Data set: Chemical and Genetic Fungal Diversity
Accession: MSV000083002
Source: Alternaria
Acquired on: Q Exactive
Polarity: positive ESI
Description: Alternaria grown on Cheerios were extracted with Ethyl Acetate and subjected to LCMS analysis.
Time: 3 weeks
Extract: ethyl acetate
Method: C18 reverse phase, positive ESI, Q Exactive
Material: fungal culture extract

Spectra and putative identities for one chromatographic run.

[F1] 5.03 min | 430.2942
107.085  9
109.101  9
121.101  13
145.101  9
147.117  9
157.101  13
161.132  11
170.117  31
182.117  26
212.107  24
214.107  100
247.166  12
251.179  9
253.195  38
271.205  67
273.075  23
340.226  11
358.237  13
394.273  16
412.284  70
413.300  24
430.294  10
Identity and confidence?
C26H39NO4, [M+H]+: CCC(C)c1c(O)c(C(=O)C2C3C(C)CC(C)CC3C=CC2C2(C)OC2C)c(O)n1C or an isomer (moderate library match).

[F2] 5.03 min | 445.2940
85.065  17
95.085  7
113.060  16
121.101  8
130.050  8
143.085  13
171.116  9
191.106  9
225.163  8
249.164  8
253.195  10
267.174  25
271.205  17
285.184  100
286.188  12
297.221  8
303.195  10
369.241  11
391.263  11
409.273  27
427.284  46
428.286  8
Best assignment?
The ion is C27H41O5+. Class: Steroids and steroid derivatives. Confidence 1.00.

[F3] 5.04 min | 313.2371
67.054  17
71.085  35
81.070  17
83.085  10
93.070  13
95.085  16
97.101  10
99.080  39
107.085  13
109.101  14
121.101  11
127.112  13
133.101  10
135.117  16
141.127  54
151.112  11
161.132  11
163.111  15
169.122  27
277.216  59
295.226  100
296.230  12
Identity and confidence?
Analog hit: FA 18:2;O | [M+H]+ | delta +15.9949 | +O. That gives C18H32O4 ([M+H]+). Most simply an extra oxygen (hydroxylated or oxidized form), position undetermined. The link is tentative.

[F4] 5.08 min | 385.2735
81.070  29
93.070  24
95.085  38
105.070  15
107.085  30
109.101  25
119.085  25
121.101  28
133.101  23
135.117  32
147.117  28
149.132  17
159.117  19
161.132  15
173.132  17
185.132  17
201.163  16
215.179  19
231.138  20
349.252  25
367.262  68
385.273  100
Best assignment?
The ion is C25H37O3+. Confidence 1.00.

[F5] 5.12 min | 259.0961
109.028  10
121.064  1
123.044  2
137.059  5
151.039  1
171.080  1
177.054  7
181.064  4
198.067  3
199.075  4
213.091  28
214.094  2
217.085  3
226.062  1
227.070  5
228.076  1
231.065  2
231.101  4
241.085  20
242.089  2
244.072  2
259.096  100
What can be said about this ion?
The ion is C15H15O4+. Confidence 1.00.

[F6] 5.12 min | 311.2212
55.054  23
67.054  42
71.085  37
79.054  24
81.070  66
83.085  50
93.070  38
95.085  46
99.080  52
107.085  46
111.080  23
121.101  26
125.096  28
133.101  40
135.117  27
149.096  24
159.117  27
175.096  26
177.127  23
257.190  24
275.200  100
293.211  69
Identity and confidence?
The ion is C18H31O4+. Confidence 1.00.

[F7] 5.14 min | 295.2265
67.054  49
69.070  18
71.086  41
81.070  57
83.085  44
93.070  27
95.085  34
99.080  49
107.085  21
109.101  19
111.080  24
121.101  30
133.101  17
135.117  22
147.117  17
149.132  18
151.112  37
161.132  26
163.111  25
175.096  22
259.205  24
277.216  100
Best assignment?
Likely formula C18H30O3 ([M+H]+, ion C18H31O3+). Confidence 0.94.

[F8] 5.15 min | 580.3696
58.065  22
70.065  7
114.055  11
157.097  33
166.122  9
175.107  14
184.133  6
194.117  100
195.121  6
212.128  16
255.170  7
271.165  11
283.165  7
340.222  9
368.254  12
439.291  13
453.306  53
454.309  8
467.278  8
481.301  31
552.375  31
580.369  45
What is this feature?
C29H49N5O7, seen as [M+H]+. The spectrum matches 3-L-Valinedestruxin B, CCC(C)C1NC(=O)C2CCCN2C(=O)C(CC(C)C)OC(=O)CCNC(=O)C(C)N(C)C(=O)C(C(C)C)NC1=O (MSI level 2). Stereochemistry is not determined. Belongs to Organic acids and derivatives > Peptidomimetics.

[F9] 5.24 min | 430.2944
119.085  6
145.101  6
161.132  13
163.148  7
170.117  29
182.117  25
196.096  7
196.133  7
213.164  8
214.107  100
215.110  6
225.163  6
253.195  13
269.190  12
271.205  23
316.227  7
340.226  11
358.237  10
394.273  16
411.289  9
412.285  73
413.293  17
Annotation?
Level 2: C26H39NO4 | [M+H]+ | CCC(C)c1c(O)c(C(=O)C2C3C(C)CC(C)CC3C=CC2C2(C)OC2C)c(O)n1C A positional isomer or stereoisomer could give the same spectrum.

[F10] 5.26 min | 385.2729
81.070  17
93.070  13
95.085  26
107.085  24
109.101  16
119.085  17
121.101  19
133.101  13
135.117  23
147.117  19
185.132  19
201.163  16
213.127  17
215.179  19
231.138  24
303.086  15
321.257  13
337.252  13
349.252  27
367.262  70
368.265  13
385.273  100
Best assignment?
Level 4: C25H37O3+.

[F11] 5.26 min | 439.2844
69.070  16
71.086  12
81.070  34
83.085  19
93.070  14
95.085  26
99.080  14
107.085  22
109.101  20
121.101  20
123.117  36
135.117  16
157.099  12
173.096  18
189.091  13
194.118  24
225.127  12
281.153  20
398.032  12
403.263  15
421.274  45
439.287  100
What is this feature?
Unassigned.

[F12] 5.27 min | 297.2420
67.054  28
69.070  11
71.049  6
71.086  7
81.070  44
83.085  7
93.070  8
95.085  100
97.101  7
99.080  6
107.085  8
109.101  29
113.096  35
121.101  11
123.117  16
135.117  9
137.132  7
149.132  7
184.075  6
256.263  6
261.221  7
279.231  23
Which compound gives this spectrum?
The ion is C18H33O3+. Confidence 1.00.

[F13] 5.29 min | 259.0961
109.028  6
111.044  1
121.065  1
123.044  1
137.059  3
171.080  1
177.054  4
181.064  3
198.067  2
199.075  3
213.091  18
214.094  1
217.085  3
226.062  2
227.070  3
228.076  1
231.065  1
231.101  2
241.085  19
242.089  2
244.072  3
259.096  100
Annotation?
Likely formula C15H14O4 ([M+H]+, ion C15H15O4+). Confidence 0.94.

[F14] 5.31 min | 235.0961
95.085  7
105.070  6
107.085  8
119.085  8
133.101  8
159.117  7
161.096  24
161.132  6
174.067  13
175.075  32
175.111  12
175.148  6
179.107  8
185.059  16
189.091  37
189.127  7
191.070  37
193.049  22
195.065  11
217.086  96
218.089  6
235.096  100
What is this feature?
Likely formula C13H14O4 ([M+H]+, ion C13H15O4+). Confidence 0.82.

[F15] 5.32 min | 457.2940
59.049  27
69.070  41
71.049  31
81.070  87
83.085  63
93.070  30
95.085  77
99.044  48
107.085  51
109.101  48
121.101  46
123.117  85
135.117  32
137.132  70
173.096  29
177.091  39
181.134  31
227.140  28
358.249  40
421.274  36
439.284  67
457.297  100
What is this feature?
No annotation.

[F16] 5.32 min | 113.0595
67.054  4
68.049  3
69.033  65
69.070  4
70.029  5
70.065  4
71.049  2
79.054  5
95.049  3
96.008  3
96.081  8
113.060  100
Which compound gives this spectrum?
The ion is C6H9O2+. Confidence 1.00.
Ranked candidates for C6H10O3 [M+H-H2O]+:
  (Hydroxyethyl)methacrylate, C=C(C)C(=O)OCCO, p=0.39
  something else, p=0.61

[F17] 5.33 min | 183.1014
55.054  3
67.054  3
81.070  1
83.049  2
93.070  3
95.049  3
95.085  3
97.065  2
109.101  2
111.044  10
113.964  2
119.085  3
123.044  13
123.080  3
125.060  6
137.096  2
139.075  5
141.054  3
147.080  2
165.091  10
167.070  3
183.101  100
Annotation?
Likely formula C10H14O3 ([M+H]+, ion C10H15O3+). Confidence 0.87.

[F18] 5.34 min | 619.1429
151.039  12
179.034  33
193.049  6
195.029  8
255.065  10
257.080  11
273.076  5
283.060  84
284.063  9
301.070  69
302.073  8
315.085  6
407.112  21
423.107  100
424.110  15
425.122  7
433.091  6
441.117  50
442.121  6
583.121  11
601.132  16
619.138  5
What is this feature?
Likely formula C32H26O13 ([M+H]+, ion C32H27O13+). Confidence 0.73.

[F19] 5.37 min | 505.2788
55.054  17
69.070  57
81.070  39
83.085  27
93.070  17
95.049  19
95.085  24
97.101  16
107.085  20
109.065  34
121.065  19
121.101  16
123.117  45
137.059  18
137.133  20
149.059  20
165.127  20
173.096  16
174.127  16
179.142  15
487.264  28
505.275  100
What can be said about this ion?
Unassigned.

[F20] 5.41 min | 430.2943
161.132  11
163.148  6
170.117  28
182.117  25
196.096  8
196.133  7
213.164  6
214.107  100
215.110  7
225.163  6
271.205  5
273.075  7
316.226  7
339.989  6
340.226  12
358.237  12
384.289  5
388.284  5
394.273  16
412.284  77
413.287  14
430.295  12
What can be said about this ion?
[M+H]+ of C26H39NO4; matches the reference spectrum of CCC(C)c1c(O)c(C(=O)C2C3C(C)CC(C)CC3C=CC2C2(C)OC2C)c(O)n1C. Stereochemistry is not determined.

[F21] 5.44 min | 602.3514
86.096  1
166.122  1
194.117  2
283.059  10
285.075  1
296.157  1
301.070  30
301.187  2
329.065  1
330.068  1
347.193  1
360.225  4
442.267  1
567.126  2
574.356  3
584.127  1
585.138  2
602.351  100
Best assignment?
Likely formula C29H49N5O7 ([M+Na]+, ion C29H49N5NaO7+). Class: Peptidomimetics. Confidence 0.98.

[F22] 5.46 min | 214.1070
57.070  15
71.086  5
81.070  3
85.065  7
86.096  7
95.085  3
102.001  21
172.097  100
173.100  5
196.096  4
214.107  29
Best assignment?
The ion is C10H16NO4+. Confidence 1.00.

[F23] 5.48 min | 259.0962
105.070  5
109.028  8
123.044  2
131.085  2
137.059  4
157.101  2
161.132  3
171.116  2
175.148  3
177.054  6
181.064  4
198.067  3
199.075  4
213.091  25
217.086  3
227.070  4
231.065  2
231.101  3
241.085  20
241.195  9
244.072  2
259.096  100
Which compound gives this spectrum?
Likely formula C15H14O4 ([M+H]+, ion C15H15O4+). Confidence 0.94.

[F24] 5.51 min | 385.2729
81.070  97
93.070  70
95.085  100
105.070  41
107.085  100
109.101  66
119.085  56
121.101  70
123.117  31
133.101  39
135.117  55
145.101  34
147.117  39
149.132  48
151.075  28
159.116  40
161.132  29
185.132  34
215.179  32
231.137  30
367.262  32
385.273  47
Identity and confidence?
The ion is C25H37O3+. Class: Prenol lipids. Confidence 1.00.

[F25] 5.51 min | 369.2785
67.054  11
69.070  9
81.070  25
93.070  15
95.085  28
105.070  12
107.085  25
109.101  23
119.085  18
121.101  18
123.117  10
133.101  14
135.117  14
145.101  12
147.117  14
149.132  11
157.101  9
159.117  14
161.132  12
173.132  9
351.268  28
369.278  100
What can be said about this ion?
The ion is C25H37O2+. Confidence 1.00.
